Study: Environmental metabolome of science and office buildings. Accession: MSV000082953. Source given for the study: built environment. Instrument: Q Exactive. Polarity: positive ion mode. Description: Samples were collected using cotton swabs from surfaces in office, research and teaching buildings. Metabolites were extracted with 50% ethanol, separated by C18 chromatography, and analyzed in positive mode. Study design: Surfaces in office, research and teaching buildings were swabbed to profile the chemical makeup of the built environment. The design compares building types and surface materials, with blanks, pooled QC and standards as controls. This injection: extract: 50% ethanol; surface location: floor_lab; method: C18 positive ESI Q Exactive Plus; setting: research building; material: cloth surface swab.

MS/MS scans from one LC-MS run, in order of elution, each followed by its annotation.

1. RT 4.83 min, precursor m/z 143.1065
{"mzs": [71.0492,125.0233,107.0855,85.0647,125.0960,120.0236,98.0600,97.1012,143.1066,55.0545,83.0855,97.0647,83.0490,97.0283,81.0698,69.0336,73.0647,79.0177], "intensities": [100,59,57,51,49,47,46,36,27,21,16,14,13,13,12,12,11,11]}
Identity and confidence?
Ion formula C8H15O2+; adduct and structure open.
Peak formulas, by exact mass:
55.0545 = C4H7+
69.0336 = C4H5O+
71.0492 = C4H7O+
73.0647 = C4H9O+
81.0698 = C6H9+
83.0490 = C5H7O+
83.0855 = C6H11+
85.0647 = C5H9O+
97.0647 = C6H9O+
97.1012 = C7H13+
107.0855 = C8H11+
125.0960 = C8H13O+
143.1066 = C8H15O2+ precursor

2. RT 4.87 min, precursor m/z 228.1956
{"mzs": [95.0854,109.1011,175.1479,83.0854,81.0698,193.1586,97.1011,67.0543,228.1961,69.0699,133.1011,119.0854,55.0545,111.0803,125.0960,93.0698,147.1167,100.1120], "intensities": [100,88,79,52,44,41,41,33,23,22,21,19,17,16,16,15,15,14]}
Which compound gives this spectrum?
Ion formula C13H26NO2+; adduct and structure open. Likely class: Fatty Acyls.
Peak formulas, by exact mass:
55.0545 = C4H7+
67.0543 = C5H7+
69.0699 = C5H9+
81.0698 = C6H9+
83.0854 = C6H11+
93.0698 = C7H9+
95.0854 = C7H11+
97.1011 = C7H13+
100.1120 = C6H14N+
109.1011 = C8H13+
111.0803 = C7H11O+
119.0854 = C9H11+
125.0960 = C8H13O+
133.1011 = C10H13+
147.1167 = C11H15+
175.1479 = C13H19+
193.1586 = C13H21O+
228.1961 = C13H26NO2+ precursor

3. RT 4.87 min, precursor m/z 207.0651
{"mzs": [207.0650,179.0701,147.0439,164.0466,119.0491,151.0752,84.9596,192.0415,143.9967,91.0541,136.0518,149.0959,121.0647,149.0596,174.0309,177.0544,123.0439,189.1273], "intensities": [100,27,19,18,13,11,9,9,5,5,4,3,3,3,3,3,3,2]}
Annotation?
Ion formula C11H11O4+; adduct and structure open.
Peak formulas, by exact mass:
91.0541 = C7H7+
119.0491 = C8H7O+
121.0647 = C8H9O+
123.0439 = C7H7O2+
136.0518 = C8H8O2+•
147.0439 = C9H7O2+
149.0596 = C9H9O2+
151.0752 = C9H11O2+
164.0466 = C9H8O3+•
177.0544 = C10H9O3+
179.0701 = C10H11O3+
192.0415 = C10H8O4+•
207.0650 = C11H11O4+ precursor

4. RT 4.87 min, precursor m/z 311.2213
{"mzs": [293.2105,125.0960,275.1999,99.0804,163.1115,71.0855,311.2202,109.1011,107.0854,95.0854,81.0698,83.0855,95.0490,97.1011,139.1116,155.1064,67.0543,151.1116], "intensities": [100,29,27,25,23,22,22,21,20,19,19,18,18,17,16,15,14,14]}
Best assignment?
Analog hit: 8-hydroxy-8-(3-octyloxiran-2-yl)octanoic acid | CCCCCCCCC1OC1C(O)CCCCCCC(=O)O | [M+H-H2O]+ | delta +13.9793 | +O -H2. That gives C18H31O4+. The link is tentative.
Peak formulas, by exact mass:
67.0543 = C5H7+
71.0855 = C5H11+
81.0698 = C6H9+
83.0855 = C6H11+
95.0490 = C6H7O+
95.0854 = C7H11+
97.1011 = C7H13+
99.0804 = C6H11O+
107.0854 = C8H11+
109.1011 = C8H13+
125.0960 = C8H13O+
151.1116 = C10H15O+
155.1064 = C9H15O2+
163.1115 = C11H15O+
275.1999 = C18H27O2+
293.2105 = C18H29O3+
311.2202 = C18H31O4+ precursor

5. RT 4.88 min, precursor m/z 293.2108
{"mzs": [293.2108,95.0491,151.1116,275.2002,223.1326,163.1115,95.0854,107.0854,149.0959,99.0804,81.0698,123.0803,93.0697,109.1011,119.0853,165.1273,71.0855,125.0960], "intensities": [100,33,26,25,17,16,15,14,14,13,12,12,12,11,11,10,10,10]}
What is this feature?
Ion formula C18H29O3+; adduct and structure open. Likely class: Fatty Acyls.
Peak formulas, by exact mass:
71.0855 = C5H11+
81.0698 = C6H9+
93.0697 = C7H9+
95.0491 = C6H7O+
95.0854 = C7H11+
99.0804 = C6H11O+
107.0854 = C8H11+
109.1011 = C8H13+
119.0853 = C9H11+
123.0803 = C8H11O+
125.0960 = C8H13O+
149.0959 = C10H13O+
151.1116 = C10H15O+
163.1115 = C11H15O+
165.1273 = C11H17O+
223.1326 = C13H19O3+
275.2002 = C18H27O2+
293.2108 = C18H29O3+ precursor

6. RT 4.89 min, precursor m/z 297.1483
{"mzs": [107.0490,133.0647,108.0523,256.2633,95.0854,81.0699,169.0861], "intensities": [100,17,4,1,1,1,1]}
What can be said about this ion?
Ion formula C19H21O3+; adduct and structure open.
Peak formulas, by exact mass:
107.0490 = C7H7O+
133.0647 = C9H9O+

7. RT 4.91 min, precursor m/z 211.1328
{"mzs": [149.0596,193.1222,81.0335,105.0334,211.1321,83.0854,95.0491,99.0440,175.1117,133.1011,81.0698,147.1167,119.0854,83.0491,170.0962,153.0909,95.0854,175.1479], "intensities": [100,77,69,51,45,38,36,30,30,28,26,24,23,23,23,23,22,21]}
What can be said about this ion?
Ion formula C12H19O3+; adduct and structure open.
Peak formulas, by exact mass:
81.0335 = C5H5O+
81.0698 = C6H9+
83.0491 = C5H7O+
83.0854 = C6H11+
95.0491 = C6H7O+
95.0854 = C7H11+
99.0440 = C5H7O2+
105.0334 = C7H5O+
119.0854 = C9H11+
133.1011 = C10H13+
147.1167 = C11H15+
149.0596 = C9H9O2+
153.0909 = C9H13O2+
175.1117 = C12H15O+
193.1222 = C12H17O2+
211.1321 = C12H19O3+ precursor

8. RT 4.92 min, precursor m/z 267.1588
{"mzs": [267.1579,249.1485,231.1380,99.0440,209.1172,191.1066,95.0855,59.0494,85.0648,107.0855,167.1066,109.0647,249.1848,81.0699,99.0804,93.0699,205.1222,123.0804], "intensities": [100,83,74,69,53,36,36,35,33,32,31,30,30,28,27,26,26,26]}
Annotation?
Ion formula C15H23O4+; adduct and structure open.
Peak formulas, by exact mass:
59.0494 = C3H7O+
81.0699 = C6H9+
85.0648 = C5H9O+
93.0699 = C7H9+
95.0855 = C7H11+
99.0440 = C5H7O2+
99.0804 = C6H11O+
107.0855 = C8H11+
109.0647 = C7H9O+
123.0804 = C8H11O+
167.1066 = C10H15O2+
191.1066 = C12H15O2+
205.1222 = C13H17O2+
209.1172 = C12H17O3+
231.1380 = C15H19O2+
249.1485 = C15H21O3+
267.1579 = C15H23O4+ precursor

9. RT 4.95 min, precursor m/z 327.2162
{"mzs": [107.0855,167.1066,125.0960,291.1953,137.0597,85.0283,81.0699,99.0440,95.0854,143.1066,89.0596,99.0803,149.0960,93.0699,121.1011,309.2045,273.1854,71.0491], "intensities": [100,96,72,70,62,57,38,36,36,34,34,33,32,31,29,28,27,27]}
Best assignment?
Ion formula C18H31O5+; adduct and structure open.
Peak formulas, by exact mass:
71.0491 = C4H7O+
81.0699 = C6H9+
85.0283 = C4H5O2+
93.0699 = C7H9+
95.0854 = C7H11+
99.0440 = C5H7O2+
99.0803 = C6H11O+
107.0855 = C8H11+
121.1011 = C9H13+
125.0960 = C8H13O+
137.0597 = C8H9O2+
143.1066 = C8H15O2+
149.0960 = C10H13O+
167.1066 = C10H15O2+
273.1854 = C18H25O2+
291.1953 = C18H27O3+

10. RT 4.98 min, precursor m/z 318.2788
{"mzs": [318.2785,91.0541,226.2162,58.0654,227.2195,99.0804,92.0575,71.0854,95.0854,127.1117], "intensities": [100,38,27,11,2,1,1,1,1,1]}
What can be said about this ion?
Ion formula C21H36NO+; adduct and structure open.
Peak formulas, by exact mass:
58.0654 = C3H8N+
91.0541 = C7H7+
226.2162 = C14H28NO+
318.2785 = C21H36NO+ precursor

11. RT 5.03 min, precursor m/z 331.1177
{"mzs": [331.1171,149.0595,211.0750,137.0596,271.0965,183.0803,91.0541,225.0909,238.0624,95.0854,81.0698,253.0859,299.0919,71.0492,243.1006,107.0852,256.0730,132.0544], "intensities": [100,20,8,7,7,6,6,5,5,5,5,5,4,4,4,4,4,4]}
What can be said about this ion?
Likely formula C18H18O6 ([M+H]+, ion C18H19O6+).
Structure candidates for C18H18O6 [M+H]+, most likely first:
COc1cc(C(C=O)=Cc2cc(OC)c(O)c(OC)c2)ccc1O (in silico), p=0.08
Dehydrodiveratraldehyde, COc1cc(C=O)cc(-c2cc(C=O)cc(OC)c2OC)c1OC, p=0.03
none of these, p=0.89
Peak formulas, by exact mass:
71.0492 = C4H7O+
81.0698 = C6H9+
91.0541 = C7H7+
95.0854 = C7H11+
107.0852 = C8H11+
137.0596 = C8H9O2+
149.0595 = C9H9O2+
183.0803 = C13H11O+
211.0750 = C14H11O2+
225.0909 = C15H13O2+
238.0624 = C15H10O3+•
243.1006 = C15H15O3+
253.0859 = C16H13O3+
256.0730 = C15H12O4+•
271.0965 = C16H15O4+
299.0919 = C17H15O5+
331.1171 = C18H19O6+ precursor

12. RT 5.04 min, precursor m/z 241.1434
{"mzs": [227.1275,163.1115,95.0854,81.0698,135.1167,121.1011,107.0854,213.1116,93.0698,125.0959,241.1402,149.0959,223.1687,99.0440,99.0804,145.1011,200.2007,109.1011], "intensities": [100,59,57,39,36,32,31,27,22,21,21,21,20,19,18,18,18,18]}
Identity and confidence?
Best ion formula, uncertain: C13H21O4+.
Peak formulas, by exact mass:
81.0698 = C6H9+
93.0698 = C7H9+
95.0854 = C7H11+
99.0440 = C5H7O2+
99.0804 = C6H11O+
107.0854 = C8H11+
109.1011 = C8H13+
121.1011 = C9H13+
125.0959 = C8H13O+
135.1167 = C10H15+
145.1011 = C11H13+
149.0959 = C10H13O+
163.1115 = C11H15O+
213.1116 = C11H17O4+
227.1275 = C12H19O4+
